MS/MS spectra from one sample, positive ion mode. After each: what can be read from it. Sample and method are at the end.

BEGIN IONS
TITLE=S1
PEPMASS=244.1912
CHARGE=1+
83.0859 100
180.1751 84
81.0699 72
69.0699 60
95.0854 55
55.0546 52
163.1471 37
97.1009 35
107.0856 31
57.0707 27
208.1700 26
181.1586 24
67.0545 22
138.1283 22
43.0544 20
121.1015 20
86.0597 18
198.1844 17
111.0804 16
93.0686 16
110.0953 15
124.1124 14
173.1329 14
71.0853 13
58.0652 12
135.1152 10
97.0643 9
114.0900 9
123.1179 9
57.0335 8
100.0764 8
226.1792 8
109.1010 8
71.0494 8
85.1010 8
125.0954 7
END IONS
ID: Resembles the [M+H]+ spectrum of Brassylic acid (O=C(O)CCCCCCCCCCCC(=O)O, m/z 245.1747); the precursor differs by +HN -O. 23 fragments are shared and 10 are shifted. Ion C13H26NO3+, neutral C13H25NO3. Suggests O replaced by NH (such as acid to amide). The link is tentative. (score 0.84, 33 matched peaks).
Fragment ions: 55.0546 C4H7+; 57.0707 C4H9+; 67.0545 C5H7+; 69.0699 C5H9+; 71.0494 C4H7O+; 71.0853 C5H11+; 81.0699 C6H9+; 83.0859 C6H11+; 85.1010 C6H13+; 95.0854 C7H11+; 97.0643 C6H9O+; 97.1009 C7H13+; 100.0764 C5H10NO+; 107.0856 C8H11+; 109.1010 C8H13+; 111.0804 C7H11O+; 121.1015 C9H13+; 124.1124 C8H14N+; 125.0954 C8H13O+; 138.1283 C9H16N+; 163.1471 C12H19+; 173.1329 C13H17+; 180.1751 C12H22N+; 181.1586 C12H21O+; 198.1844 C12H24NO+; 208.1700 C13H22NO+; 226.1792 C13H24NO2+

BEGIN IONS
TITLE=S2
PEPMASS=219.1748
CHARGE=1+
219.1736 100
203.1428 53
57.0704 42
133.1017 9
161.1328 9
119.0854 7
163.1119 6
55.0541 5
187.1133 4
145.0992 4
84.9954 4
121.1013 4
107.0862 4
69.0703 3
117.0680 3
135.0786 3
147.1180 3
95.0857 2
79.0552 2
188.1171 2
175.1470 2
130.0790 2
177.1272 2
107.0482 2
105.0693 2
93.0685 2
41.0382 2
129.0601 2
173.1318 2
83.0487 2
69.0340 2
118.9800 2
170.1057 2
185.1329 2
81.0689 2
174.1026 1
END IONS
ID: Composition C15H23O+; not identified further.
Fragment ions: 55.0541 C4H7+; 57.0704 C4H9+; 69.0703 C5H9+; 95.0857 C7H11+; 107.0482 C7H7O+; 107.0862 C8H11+; 119.0854 C9H11+; 121.1013 C9H13+; 133.1017 C10H13+; 161.1328 C12H17+; 163.1119 C11H15O+; 175.1470 C13H19+; 177.1272 C12H17O+; 203.1428 C14H19O+; 219.1736 precursor
Chance of each structure: 3,5-Di-tert-butyl-4-hydroxybenzyl alcohol, CC(C)(C)c1cc(CO)cc(C(C)(C)C)c1O as [M+H-H2O]+: 0.22; 3,5-Di-tert-butylbenzaldehyde, CC(C)(C)c1cc(C=O)cc(C(C)(C)C)c1 as [M+H]+: 0.08; other: 0.70

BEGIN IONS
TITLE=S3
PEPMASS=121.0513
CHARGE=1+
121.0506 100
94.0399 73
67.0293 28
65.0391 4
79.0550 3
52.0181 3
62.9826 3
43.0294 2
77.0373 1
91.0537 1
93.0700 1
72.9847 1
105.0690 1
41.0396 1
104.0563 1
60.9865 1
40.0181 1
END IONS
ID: [M+H]+ of Purine (C5H4N4); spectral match. c1ncc2nc[nH]c2n1. (Imidazopyrimidines). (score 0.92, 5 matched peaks).
Fragment ions: 40.0181 C2H2N+; 52.0181 C3H2N+; 67.0293 C3H3N2+; 94.0399 C4H4N3+; 121.0506 precursor

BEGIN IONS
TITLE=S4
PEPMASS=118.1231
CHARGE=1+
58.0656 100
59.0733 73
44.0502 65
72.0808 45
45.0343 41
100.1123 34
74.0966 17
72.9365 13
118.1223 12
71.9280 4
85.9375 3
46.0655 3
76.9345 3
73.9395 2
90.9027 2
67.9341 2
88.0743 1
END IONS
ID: [M+H]+ of C6H15NO. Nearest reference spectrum N,N-Diethylethanolamine, CCN(CC)CCO; the fit is partial, so an isomer is as likely. Belongs to Organic nitrogen compounds / Organonitrogen compounds. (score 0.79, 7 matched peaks).
Fragment ions: 44.0502 C2H6N+; 45.0343 C2H5O+; 46.0655 C2H8N+; 58.0656 C3H8N+; 72.0808 C4H10N+; 74.0966 C4H12N+; 100.1123 C6H14N+; 118.1223 precursor

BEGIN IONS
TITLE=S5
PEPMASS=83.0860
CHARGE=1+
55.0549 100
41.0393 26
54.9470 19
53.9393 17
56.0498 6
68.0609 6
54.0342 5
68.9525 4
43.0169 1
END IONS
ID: Composition C6H11+; not identified further. Possibly formed in the source.
Fragment ions: 41.0393 C3H5+; 55.0549 C4H7+

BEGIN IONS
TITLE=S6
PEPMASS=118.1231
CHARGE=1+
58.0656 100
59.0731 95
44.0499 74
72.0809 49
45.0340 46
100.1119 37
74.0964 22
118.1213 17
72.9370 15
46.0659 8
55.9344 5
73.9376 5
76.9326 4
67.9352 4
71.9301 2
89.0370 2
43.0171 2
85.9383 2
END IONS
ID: C6H15NO, [M+H]+: N,N-Diethylethanolamine or an isomer (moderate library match). CCN(CC)CCO. Belongs to Organic nitrogen compounds / Organonitrogen compounds. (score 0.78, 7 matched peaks).
Fragment ions: 44.0499 C2H6N+; 45.0340 C2H5O+; 46.0659 C2H8N+; 58.0656 C3H8N+; 72.0809 C4H10N+; 74.0964 C4H12N+; 100.1119 C6H14N+; 118.1213 precursor

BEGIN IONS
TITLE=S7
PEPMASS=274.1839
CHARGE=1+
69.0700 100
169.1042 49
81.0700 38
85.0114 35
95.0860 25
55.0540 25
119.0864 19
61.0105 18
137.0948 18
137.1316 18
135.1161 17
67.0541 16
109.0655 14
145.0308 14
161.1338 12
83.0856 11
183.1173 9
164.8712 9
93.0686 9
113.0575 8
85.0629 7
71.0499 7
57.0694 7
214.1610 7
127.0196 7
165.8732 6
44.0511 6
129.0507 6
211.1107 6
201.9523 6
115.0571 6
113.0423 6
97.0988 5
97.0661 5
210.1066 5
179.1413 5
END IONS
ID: Composition C14H28NO2S+; not identified further.
Fragment ions: 55.0540 C4H7+; 57.0694 C4H9+; 61.0105 C2H5S+; 67.0541 C5H7+; 69.0700 C5H9+; 71.0499 C4H7O+; 81.0700 C6H9+; 83.0856 C6H11+; 85.0114 C4H5S+; 95.0860 C7H11+; 109.0655 C7H9O+; 113.0423 C6H9S+; 115.0571 C6H11S+; 119.0864 C9H11+; 135.1161 C10H15+; 137.1316 C10H17+; 145.0308 C6H9O2S+; 169.1042 C10H17S+

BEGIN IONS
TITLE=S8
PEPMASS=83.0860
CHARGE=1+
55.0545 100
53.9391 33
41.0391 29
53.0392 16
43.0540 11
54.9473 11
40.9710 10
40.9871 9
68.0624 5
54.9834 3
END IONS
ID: Composition C6H11+; not identified further.
Fragment ions: 41.0391 C3H5+; 43.0540 C3H7+; 53.0392 C4H5+; 55.0545 C4H7+

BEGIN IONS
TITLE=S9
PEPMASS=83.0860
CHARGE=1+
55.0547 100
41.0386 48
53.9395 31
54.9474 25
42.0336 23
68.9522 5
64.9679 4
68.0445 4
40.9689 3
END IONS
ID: Composition C6H11+; not identified further.
Fragment ions: 41.0386 C3H5+; 55.0547 C4H7+

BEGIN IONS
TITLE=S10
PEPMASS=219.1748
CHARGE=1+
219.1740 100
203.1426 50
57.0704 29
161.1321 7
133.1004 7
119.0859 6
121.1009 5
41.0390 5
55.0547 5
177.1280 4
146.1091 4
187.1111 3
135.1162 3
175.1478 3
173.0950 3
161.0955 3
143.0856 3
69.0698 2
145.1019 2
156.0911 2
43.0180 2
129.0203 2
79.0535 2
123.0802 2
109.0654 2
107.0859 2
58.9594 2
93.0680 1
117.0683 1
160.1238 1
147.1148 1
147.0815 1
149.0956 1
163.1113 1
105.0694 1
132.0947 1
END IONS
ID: Composition C15H23O+; not identified further.
Fragment ions: 41.0390 C3H5+; 55.0547 C4H7+; 57.0704 C4H9+; 69.0698 C5H9+; 119.0859 C9H11+; 121.1009 C9H13+; 133.1004 C10H13+; 135.1162 C10H15+; 145.1019 C11H13+; 161.0955 C11H13O+; 161.1321 C12H17+; 175.1478 C13H19+; 177.1280 C12H17O+; 203.1426 C14H19O+; 219.1740 precursor

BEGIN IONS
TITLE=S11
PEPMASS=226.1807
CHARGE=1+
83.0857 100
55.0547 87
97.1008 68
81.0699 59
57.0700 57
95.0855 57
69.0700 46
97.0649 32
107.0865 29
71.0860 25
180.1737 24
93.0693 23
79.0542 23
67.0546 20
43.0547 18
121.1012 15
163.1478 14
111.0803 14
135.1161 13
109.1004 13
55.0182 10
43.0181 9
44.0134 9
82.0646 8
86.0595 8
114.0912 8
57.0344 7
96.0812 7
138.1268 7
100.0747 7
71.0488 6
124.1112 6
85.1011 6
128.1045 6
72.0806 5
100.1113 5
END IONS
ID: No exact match. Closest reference: FA 13:1;O2 ([M+H-H2O]+ 227.1642), shifted by -0.9840 (+HN -O). (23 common, 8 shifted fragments) That gives C13H24NO2+. Suggests O replaced by NH (such as acid to amide). The link is tentative. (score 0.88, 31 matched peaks).
Fragment ions: 55.0182 C3H3O+; 55.0547 C4H7+; 57.0344 C3H5O+; 57.0700 C4H9+; 67.0546 C5H7+; 69.0700 C5H9+; 71.0488 C4H7O+; 71.0860 C5H11+; 72.0806 C4H10N+; 79.0542 C6H7+; 81.0699 C6H9+; 82.0646 C5H8N+; 83.0857 C6H11+; 85.1011 C6H13+; 93.0693 C7H9+; 95.0855 C7H11+; 96.0812 C6H10N+; 97.0649 C6H9O+; 97.1008 C7H13+; 100.0747 C5H10NO+; 107.0865 C8H11+; 109.1004 C8H13+; 111.0803 C7H11O+; 114.0912 C6H12NO+; 121.1012 C9H13+; 124.1112 C8H14N+; 135.1161 C10H15+; 138.1268 C9H16N+; 163.1478 C12H19+; 180.1737 C12H22N+

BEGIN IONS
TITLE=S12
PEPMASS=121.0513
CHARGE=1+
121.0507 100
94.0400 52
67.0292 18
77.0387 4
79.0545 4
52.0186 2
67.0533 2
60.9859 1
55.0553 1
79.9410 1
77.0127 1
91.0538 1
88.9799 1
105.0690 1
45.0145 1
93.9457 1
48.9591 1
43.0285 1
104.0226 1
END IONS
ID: [M+H]+ of Purine (C5H4N4); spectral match. c1ncc2nc[nH]c2n1. Compound class: Organoheterocyclic compounds > Imidazopyrimidines. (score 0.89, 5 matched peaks).
Fragment ions: 52.0186 C3H2N+; 67.0292 C3H3N2+; 77.0127 C4HN2+; 94.0400 C4H4N3+; 121.0507 precursor

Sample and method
Source: Homo sapiens
Instrument: 6545 Q-TOF LC/MS
This injection: dose: 30 uL injection
Project: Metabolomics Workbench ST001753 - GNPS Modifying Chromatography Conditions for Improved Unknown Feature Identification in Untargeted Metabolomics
